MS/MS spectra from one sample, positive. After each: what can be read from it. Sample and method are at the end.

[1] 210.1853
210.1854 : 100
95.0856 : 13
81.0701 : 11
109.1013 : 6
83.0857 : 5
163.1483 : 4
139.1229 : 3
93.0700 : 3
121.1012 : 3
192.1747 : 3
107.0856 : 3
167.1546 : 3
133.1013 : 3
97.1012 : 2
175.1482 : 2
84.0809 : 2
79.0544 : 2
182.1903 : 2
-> Composition C13H24NO+; not identified further. Eluted at 9.0 min.
Fragment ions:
- m/z 210.1854 C13H24NO+ (precursor)
- m/z 192.1747 C13H22N+ (H2O lost)
- m/z 182.1903 C12H24N+ (CO lost)
- m/z 175.1482 C13H19+ (H2O + NH3 lost)
- m/z 163.1483 C12H19+ (CH5NO lost)
- m/z 133.1013 C10H13+ (C3H11NO lost)
- m/z 121.1012 C9H13+ (C4H11NO lost)
- m/z 109.1013 C8H13+
- m/z 107.0856 C8H11+
- m/z 97.1012 C7H13+
- m/z 95.0856 C7H11+
- m/z 93.0700 C7H9+
- m/z 84.0809 C5H10N+
- m/z 83.0857 C6H11+
- m/z 81.0701 C6H9+
- m/z 79.0544 C6H7+

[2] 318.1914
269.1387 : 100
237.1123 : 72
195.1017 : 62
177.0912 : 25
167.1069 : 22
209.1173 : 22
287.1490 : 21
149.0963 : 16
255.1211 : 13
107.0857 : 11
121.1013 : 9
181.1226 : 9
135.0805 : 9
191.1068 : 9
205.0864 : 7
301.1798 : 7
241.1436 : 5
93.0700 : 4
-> Likely formula C15H24O6 ([M+NH4]+, ion C15H28NO6+). Eluted at 9.0 min.
Fragment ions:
- m/z 287.1490 C14H23O6+ (CH5N lost)
- m/z 269.1387 C14H21O5+ (CH7NO lost)
- m/z 241.1436 C13H21O4+ (C2H7NO2 lost)
- m/z 237.1123 C13H17O4+ (C2H11NO2 lost)
- m/z 209.1173 C12H17O3+
- m/z 205.0864 C12H13O3+
- m/z 191.1068 C12H15O2+
- m/z 181.1226 C11H17O2+
- m/z 167.1069 C10H15O2+
- m/z 149.0963 C10H13O+
- m/z 135.0805 C9H11O+
- m/z 121.1013 C9H13+
- m/z 107.0857 C8H11+
- m/z 93.0700 C7H9+

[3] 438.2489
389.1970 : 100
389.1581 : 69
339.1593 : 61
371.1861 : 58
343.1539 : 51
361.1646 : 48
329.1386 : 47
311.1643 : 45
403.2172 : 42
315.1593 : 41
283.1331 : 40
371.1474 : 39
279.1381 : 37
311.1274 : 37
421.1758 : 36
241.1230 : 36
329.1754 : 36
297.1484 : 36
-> Likely formula C23H32O7 ([M+NH4]+, ion C23H36NO7+). Eluted at 9.0 min.
Fragment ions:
- m/z 389.1970 C22H29O6+ (CH7NO lost)
- m/z 371.1861 C22H27O5+ (CH9NO2 lost)
- m/z 361.1646 C20H25O6+ (C3H11NO lost)
- m/z 343.1539 C20H23O5+ (C3H13NO2 lost)
- m/z 339.1593 C21H23O4+ (C2H13NO3 lost)
- m/z 329.1754 C20H25O4+
- m/z 311.1643 C20H23O3+

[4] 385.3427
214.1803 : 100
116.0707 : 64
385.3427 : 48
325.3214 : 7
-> Likely formula C22H44N2O3 ([M+H]+, ion C22H45N2O3+). Class: Organonitrogen compounds. Eluted at 9.0 min.
Fragment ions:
- m/z 385.3427 C22H45N2O3+ (precursor)
- m/z 325.3214 C20H41N2O+ (C2H4O2 lost)
- m/z 214.1803 C12H24NO2+
- m/z 116.0707 C5H10NO2+

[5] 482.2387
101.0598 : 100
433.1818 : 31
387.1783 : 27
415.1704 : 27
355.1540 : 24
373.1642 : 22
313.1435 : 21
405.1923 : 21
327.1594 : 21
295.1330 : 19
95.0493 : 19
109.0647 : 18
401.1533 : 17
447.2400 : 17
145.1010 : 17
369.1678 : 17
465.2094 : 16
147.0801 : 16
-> Likely formula C24H32O9 ([M+NH4]+, ion C24H36NO9+). Eluted at 9.1 min.
Fragment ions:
- m/z 405.1923 C22H29O7+ (C2H7NO2 lost)
- m/z 373.1642 C21H25O6+
- m/z 355.1540 C21H23O5+
- m/z 147.0801 C10H11O+
- m/z 145.1010 C11H13+
- m/z 109.0647 C7H9O+
- m/z 101.0598 C5H9O2+
- m/z 95.0493 C6H7O+

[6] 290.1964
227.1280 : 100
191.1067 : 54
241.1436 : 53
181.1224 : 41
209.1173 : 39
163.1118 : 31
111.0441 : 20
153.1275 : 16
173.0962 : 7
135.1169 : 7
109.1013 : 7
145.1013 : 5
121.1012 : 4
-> Level 3: related to the [M+NH4]+ ion of 4-Oxododecanedioic acid, O=C(O)CCCCCCCC(=O)CCC(=O)O, with +C2H4 (+28.0313 Da). Ion C14H28NO5+, neutral C14H24O5. Treat the relationship as a lead only. Eluted at 9.1 min.
Fragment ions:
- m/z 227.1280 C12H19O4+ (C2H9NO lost)
- m/z 209.1173 C12H17O3+ (C2H11NO2 lost)
- m/z 191.1067 C12H15O2+ (C2H13NO3 lost)
- m/z 181.1224 C11H17O2+
- m/z 173.0962 C12H13O+
- m/z 163.1118 C11H15O+
- m/z 153.1275 C10H17O+
- m/z 145.1013 C11H13+
- m/z 135.1169 C10H15+
- m/z 121.1012 C9H13+
- m/z 111.0441 C6H7O2+
- m/z 109.1013 C8H13+

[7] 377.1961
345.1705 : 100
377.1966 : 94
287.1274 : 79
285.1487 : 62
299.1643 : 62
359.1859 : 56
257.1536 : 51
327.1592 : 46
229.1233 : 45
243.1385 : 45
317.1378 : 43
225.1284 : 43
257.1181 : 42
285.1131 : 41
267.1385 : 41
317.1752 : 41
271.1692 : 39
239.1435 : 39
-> Composition C21H29O6+; not identified further. Eluted at 9.1 min.
Fragment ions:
- m/z 377.1966 C21H29O6+ (precursor)
- m/z 359.1859 C21H27O5+ (H2O lost)
- m/z 345.1705 C20H25O5+ (CH4O lost)
- m/z 327.1592 C20H23O4+ (CH6O2 lost)
- m/z 317.1752 C19H25O4+ (C2H4O2 lost)
- m/z 317.1378 C18H21O5+ (C3H8O lost)
- m/z 299.1643 C19H23O3+ (C2H6O3 lost)
- m/z 287.1274 C17H19O4+ (C4H10O2 lost)
- m/z 285.1487 C18H21O3+ (C3H8O3 lost)
- m/z 271.1692 C18H23O2+
- m/z 267.1385 C18H19O2+
- m/z 257.1536 C17H21O2+
- m/z 257.1181 C16H17O3+
- m/z 243.1385 C16H19O2+
- m/z 239.1435 C17H19O+
- m/z 229.1233 C15H17O2+
- m/z 225.1284 C16H17O+

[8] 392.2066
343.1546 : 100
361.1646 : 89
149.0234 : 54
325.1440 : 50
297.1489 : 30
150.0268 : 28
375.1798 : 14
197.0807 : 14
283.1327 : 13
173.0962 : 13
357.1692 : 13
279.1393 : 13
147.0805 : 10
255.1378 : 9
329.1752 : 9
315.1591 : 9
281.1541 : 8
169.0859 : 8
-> Likely formula C21H26O6 ([M+NH4]+, ion C21H30NO6+). Eluted at 9.1 min.
Fragment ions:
- m/z 375.1798 C21H27O6+ (NH3 lost)
- m/z 361.1646 C20H25O6+ (CH5N lost)
- m/z 357.1692 C21H25O5+ (H2O + NH3 lost)
- m/z 343.1546 C20H23O5+ (CH7NO lost)
- m/z 329.1752 C20H25O4+ (CH5NO2 lost)
- m/z 325.1440 C20H21O4+ (CH9NO2 lost)
- m/z 315.1591 C19H23O4+ (C2H7NO2 lost)
- m/z 297.1489 C19H21O3+ (C2H9NO3 lost)
- m/z 283.1327 C18H19O3+
- m/z 281.1541 C19H21O2+
- m/z 255.1378 C17H19O2+
- m/z 197.0807 C10H13O4+
- m/z 173.0962 C12H13O+
- m/z 169.0859 C9H13O3+
- m/z 149.0234 C8H5O3+
- m/z 147.0805 C10H11O+

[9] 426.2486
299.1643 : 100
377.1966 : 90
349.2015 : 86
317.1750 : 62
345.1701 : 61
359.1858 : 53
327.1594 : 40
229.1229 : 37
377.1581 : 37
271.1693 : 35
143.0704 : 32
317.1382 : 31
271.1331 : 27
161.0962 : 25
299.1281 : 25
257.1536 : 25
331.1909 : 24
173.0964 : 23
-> Likely formula C22H32O7 ([M+NH4]+, ion C22H36NO7+). Eluted at 9.1 min.
Fragment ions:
- m/z 377.1966 C21H29O6+ (CH7NO lost)
- m/z 359.1858 C21H27O5+ (CH9NO2 lost)
- m/z 349.2015 C20H29O5+ (C2H7NO2 lost)
- m/z 345.1701 C20H25O5+ (C2H11NO2 lost)
- m/z 331.1909 C20H27O4+ (C2H9NO3 lost)
- m/z 327.1594 C20H23O4+ (C2H13NO3 lost)
- m/z 317.1750 C19H25O4+
- m/z 299.1643 C19H23O3+
- m/z 229.1229 C15H17O2+
- m/z 173.0964 C12H13O+
- m/z 161.0962 C11H13O+
- m/z 143.0704 C7H11O3+

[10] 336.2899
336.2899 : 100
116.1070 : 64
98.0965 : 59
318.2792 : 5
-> Likely formula C21H37NO2 ([M+H]+, ion C21H38NO2+). Eluted at 9.1 min.
Fragment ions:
- m/z 336.2899 C21H38NO2+ (precursor)
- m/z 318.2792 C21H36NO+ (H2O lost)
- m/z 116.1070 C6H14NO+
- m/z 98.0965 C6H12N+

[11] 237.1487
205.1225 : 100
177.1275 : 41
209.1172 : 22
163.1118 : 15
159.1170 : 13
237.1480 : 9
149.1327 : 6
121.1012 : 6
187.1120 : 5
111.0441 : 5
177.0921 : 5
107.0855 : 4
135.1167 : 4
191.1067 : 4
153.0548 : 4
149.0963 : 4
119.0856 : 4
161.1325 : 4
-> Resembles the [M+H]+ spectrum of Methyl jasmonate (CCC=CCC1C(=O)CCC1CC(=O)OC, m/z 225.1485); the precursor differs by +C. So [M+H]+ of C14H20O3. Treat the relationship as a lead only. Eluted at 9.2 min.
Fragment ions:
- m/z 237.1480 C14H21O3+ (precursor)
- m/z 205.1225 C13H17O2+ (CH4O lost)
- m/z 187.1120 C13H15O+ (CH6O2 lost)
- m/z 177.1275 C12H17O+ (C2H4O2 lost)
- m/z 177.0921 C11H13O2+ (C3H8O lost)
- m/z 163.1118 C11H15O+ (C3H6O2 lost)
- m/z 161.1325 C12H17+ (C2H4O3 lost)
- m/z 159.1170 C12H15+ (C2H6O3 lost)
- m/z 149.1327 C11H17+ (C3H4O3 lost)
- m/z 149.0963 C10H13O+ (C4H8O2 lost)
- m/z 135.1167 C10H15+
- m/z 121.1012 C9H13+
- m/z 119.0856 C9H11+
- m/z 107.0855 C8H11+

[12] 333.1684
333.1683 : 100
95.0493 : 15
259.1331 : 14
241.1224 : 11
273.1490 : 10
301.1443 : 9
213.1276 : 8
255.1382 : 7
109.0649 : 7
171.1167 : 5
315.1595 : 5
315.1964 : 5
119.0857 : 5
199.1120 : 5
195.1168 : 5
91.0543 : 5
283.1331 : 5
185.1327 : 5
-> Composition C19H25O5+; not identified further. Eluted at 9.2 min.
Fragment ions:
- m/z 333.1683 C19H25O5+ (precursor)
- m/z 315.1595 C19H23O4+ (H2O lost)
- m/z 301.1443 C18H21O4+ (CH4O lost)
- m/z 283.1331 C18H19O3+ (CH6O2 lost)
- m/z 273.1490 C17H21O3+ (C2H4O2 lost)
- m/z 259.1331 C16H19O3+ (C3H6O2 lost)
- m/z 255.1382 C17H19O2+ (C2H6O3 lost)
- m/z 241.1224 C16H17O2+ (C3H8O3 lost)
- m/z 213.1276 C15H17O+
- m/z 199.1120 C14H15O+
- m/z 195.1168 C15H15+
- m/z 185.1327 C14H17+
- m/z 171.1167 C13H15+
- m/z 119.0857 C9H11+
- m/z 109.0649 C7H9O+
- m/z 95.0493 C6H7O+
- m/z 91.0543 C7H7+

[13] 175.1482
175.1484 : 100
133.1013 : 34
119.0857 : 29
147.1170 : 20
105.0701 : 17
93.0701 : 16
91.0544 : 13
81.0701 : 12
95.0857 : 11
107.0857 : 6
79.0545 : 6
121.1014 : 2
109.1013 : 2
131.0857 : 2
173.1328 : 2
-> Composition C13H19+; not identified further. May be an in-source fragment. Eluted at 9.2 min.
Fragment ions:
- m/z 175.1484 C13H19+ (precursor)
- m/z 147.1170 C11H15+ (C2H4 lost)
- m/z 133.1013 C10H13+ (C3H6 lost)
- m/z 131.0857 C10H11+ (C3H8 lost)
- m/z 121.1014 C9H13+ (C4H6 lost)
- m/z 119.0857 C9H11+ (C4H8 lost)
- m/z 109.1013 C8H13+ (C5H6 lost)
- m/z 107.0857 C8H11+ (C5H8 lost)
- m/z 105.0701 C8H9+ (C5H10 lost)
- m/z 95.0857 C7H11+ (C6H8 lost)
- m/z 93.0701 C7H9+ (C6H10 lost)
- m/z 91.0544 C7H7+ (C6H12 lost)
- m/z 81.0701 C6H9+ (C7H10 lost)
- m/z 79.0545 C6H7+ (C7H12 lost)

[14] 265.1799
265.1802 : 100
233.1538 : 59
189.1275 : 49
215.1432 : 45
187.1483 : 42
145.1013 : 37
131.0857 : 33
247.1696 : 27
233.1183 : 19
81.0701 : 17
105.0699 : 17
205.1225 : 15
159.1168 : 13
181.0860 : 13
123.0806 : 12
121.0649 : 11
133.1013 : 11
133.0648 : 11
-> Composition C16H25O3+; not identified further. Eluted at 9.2 min.
Fragment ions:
- m/z 265.1802 C16H25O3+ (precursor)
- m/z 247.1696 C16H23O2+ (H2O lost)
- m/z 233.1538 C15H21O2+ (CH4O lost)
- m/z 215.1432 C15H19O+ (CH6O2 lost)
- m/z 205.1225 C13H17O2+ (C3H8O lost)
- m/z 189.1275 C13H17O+ (C3H8O2 lost)
- m/z 187.1483 C14H19+ (C2H6O3 lost)
- m/z 181.0860 C10H13O3+ (C6H12 lost)
- m/z 159.1168 C12H15+
- m/z 145.1013 C11H13+
- m/z 133.1013 C10H13+
- m/z 133.0648 C9H9O+
- m/z 131.0857 C10H11+
- m/z 123.0806 C8H11O+
- m/z 121.0649 C8H9O+
- m/z 105.0699 C8H9+
- m/z 81.0701 C6H9+

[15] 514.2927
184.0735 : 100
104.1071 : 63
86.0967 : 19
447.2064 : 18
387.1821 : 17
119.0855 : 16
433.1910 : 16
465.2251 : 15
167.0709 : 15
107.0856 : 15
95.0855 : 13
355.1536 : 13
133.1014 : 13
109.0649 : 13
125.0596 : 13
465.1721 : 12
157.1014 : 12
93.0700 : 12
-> LPC 18:5, C26H44NO7P, [M+H]+; lysophosphatidylcholine by its class-specific fragments. The chain is known only by its carbons and double bonds. Eluted at 9.2 min.
Fragment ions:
- m/z 355.1536 C17H26NO5P+•
- m/z 184.0735 C5H15NO4P+
- m/z 167.0709 C9H11O3+
- m/z 157.1014 C12H13+
- m/z 133.1014 C10H13+
- m/z 125.0596 C7H9O2+
- m/z 119.0855 C9H11+
- m/z 109.0649 C7H9O+
- m/z 107.0856 C8H11+
- m/z 104.1071 C5H14NO+
- m/z 95.0855 C7H11+
- m/z 93.0700 C7H9+
- m/z 86.0967 C5H12N+

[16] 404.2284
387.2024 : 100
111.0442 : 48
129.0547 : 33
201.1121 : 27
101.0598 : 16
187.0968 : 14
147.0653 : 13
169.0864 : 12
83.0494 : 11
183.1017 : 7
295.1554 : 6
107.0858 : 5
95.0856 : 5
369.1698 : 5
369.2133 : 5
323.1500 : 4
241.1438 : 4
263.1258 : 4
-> Likely formula C19H30O8 ([M+NH4]+, ion C19H34NO8+). Eluted at 9.3 min.
Fragment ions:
- m/z 387.2024 C19H31O8+ (NH3 lost)
- m/z 323.1500 C17H23O6+ (C2H11NO2 lost)
- m/z 241.1438 C13H21O4+
- m/z 201.1121 C10H17O4+
- m/z 187.0968 C9H15O4+
- m/z 183.1017 C10H15O3+
- m/z 169.0864 C9H13O3+
- m/z 147.0653 C6H11O4+
- m/z 129.0547 C6H9O3+
- m/z 111.0442 C6H7O2+
- m/z 107.0858 C8H11+
- m/z 101.0598 C5H9O2+
- m/z 95.0856 C7H11+
- m/z 83.0494 C5H7O+

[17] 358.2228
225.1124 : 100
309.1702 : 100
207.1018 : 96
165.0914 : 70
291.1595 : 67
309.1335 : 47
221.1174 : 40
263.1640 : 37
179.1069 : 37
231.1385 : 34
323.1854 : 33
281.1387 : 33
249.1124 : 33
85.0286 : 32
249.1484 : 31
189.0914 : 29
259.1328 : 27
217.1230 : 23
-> Likely formula C18H28O6 ([M+NH4]+, ion C18H32NO6+). Eluted at 9.3 min.
Fragment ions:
- m/z 323.1854 C18H27O5+ (H2O + NH3 lost)
- m/z 309.1702 C17H25O5+ (CH7NO lost)
- m/z 291.1595 C17H23O4+ (CH9NO2 lost)
- m/z 281.1387 C15H21O5+ (C3H11NO lost)
- m/z 263.1640 C16H23O3+ (C2H9NO3 lost)
- m/z 259.1328 C16H19O3+ (C2H13NO3 lost)
- m/z 249.1484 C15H21O3+
- m/z 231.1385 C15H19O2+
- m/z 225.1124 C12H17O4+
- m/z 189.0914 C12H13O2+
- m/z 179.1069 C11H15O2+
- m/z 165.0914 C10H13O2+
- m/z 85.0286 C4H5O2+

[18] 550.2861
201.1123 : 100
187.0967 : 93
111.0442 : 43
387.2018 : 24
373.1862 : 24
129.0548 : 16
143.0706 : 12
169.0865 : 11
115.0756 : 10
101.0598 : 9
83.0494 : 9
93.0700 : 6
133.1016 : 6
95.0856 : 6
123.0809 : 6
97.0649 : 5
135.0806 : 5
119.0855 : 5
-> Likely formula C25H40O12 ([M+NH4]+, ion C25H44NO12+). Eluted at 9.3 min.
Fragment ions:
- m/z 387.2018 C19H31O8+
- m/z 373.1862 C18H29O8+
- m/z 201.1123 C10H17O4+
- m/z 187.0967 C9H15O4+
- m/z 169.0865 C9H13O3+
- m/z 143.0706 C7H11O3+
- m/z 135.0806 C9H11O+
- m/z 133.1016 C10H13+
- m/z 129.0548 C6H9O3+
- m/z 123.0809 C8H11O+
- m/z 119.0855 C9H11+
- m/z 115.0756 C6H11O2+
- m/z 111.0442 C6H7O2+
- m/z 101.0598 C5H9O2+
- m/z 97.0649 C6H9O+
- m/z 95.0856 C7H11+
- m/z 93.0700 C7H9+
- m/z 83.0494 C5H7O+

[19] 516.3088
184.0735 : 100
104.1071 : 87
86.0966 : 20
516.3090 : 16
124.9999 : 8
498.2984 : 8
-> [M+H]+ of LPC 18:4, C26H46NO7P (rule-based lipid annotation). Eluted at 9.3 min.
Fragment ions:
- m/z 516.3090 C26H47NO7P+ (precursor)
- m/z 498.2984 C26H45NO6P+ (H2O lost)
- m/z 184.0735 C5H15NO4P+
- m/z 124.9999 C2H6O4P+
- m/z 104.1071 C5H14NO+
- m/z 86.0966 C5H12N+

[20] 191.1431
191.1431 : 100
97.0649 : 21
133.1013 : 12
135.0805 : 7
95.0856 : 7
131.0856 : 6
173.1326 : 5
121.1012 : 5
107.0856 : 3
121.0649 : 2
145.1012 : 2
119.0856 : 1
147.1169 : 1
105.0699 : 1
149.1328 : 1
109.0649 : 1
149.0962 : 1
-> Composition C13H19O+; not identified further. Eluted at 9.3 min.
Fragment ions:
- m/z 191.1431 C13H19O+ (precursor)
- m/z 173.1326 C13H17+ (H2O lost)
- m/z 149.1328 C11H17+ (C2H2O lost)
- m/z 149.0962 C10H13O+ (C3H6 lost)
- m/z 147.1169 C11H15+ (C2H4O lost)
- m/z 145.1012 C11H13+ (C2H6O lost)
- m/z 135.0805 C9H11O+ (C4H8 lost)
- m/z 133.1013 C10H13+ (C3H6O lost)
- m/z 131.0856 C10H11+ (C3H8O lost)
- m/z 121.1012 C9H13+ (C4H6O lost)
- m/z 121.0649 C8H9O+ (C5H10 lost)
- m/z 119.0856 C9H11+ (C4H8O lost)
- m/z 109.0649 C7H9O+ (C6H10 lost)
- m/z 107.0856 C8H11+ (C5H8O lost)
- m/z 105.0699 C8H9+ (C5H10O lost)
- m/z 97.0649 C6H9O+ (C7H10 lost)
- m/z 95.0856 C7H11+ (C6H8O lost)

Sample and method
Source given for the study: Ocean Environmental Samples
Acquired on: Q Exactive
Method: Q Exactive LC-MS
Title: 220420 PlumesBlooms EnvMetabOrbi
